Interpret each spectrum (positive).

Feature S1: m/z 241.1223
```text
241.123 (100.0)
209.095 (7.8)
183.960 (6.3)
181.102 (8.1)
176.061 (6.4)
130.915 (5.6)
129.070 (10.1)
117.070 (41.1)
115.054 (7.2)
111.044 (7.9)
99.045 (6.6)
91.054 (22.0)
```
Composition C16H17O2+; not identified further. RT = 6.5 min.
Annotated peaks: 241.123 C16H17O2+ precursor; 181.102 C14H13+ loss of C2H4O2; 129.070 C10H9+; 117.070 C9H9+; 115.054 C9H7+; 111.044 C6H7O2+; 99.045 C5H7O2+; 91.054 C7H7+

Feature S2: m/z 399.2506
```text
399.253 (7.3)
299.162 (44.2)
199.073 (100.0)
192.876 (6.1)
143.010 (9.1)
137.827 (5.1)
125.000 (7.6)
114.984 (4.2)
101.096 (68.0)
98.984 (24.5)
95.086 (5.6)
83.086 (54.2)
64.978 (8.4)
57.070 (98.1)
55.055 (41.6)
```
Best structure, with high confidence: Tri(butoxyethyl)phosphate, CCCCOCCOP(=O)(OCCOCCCC)OCCOCCCC (C18H39O7P, [M+H]+). Likely class: Organic phosphoric acids and derivatives. RT = 6.5 min.
Annotated peaks: 399.253 C18H40O7P+ precursor; 299.162 C12H28O6P+ (*OP(=O)(OCCOCCCC)OCCOCCCC); 199.073 C6H16O5P+; 143.010 C2H8O5P+; 125.000 C2H6O4P+; 101.096 C6H13O+ (*CCOCCCC); 98.984 H4O4P+; 95.086 C7H11+; 83.086 C6H11+; 57.070 C4H9+ (*CCCC); 55.055 C4H7+
Candidates for C18H39O7P [M+H]+, with the chance of each: Tri(butoxyethyl)phosphate, CCCCOCCOP(=O)(OCCOCCCC)OCCOCCCC, p=0.97; other, p=0.03

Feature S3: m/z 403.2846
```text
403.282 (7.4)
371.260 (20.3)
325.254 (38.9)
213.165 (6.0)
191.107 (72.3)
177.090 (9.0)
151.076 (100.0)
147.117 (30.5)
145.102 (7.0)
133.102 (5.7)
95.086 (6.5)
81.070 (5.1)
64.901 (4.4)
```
Composition C25H39O4+; not identified further. RT = 6.5 min.
Annotated peaks: 403.282 C25H39O4+ precursor; 371.260 C24H35O3+ loss of CH4O; 213.165 C16H21+; 191.107 C12H15O2+; 177.090 C11H13O2+; 151.076 C9H11O2+; 147.117 C11H15+; 145.102 C11H13+; 133.102 C10H13+; 95.086 C7H11+; 81.070 C6H9+

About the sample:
Organism: Rattus norvegicus
Mass spectrometer: Q Exactive
Preparation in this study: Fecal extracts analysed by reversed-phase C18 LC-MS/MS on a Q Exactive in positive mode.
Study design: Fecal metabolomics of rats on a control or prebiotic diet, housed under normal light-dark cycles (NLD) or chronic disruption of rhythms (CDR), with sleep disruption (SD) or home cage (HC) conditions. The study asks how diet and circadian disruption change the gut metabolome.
This injection: treatment: control diet; material: feces; setting: chronic disruption of rhythms
Title: ONR Primary - Rat - fecal
MassIVE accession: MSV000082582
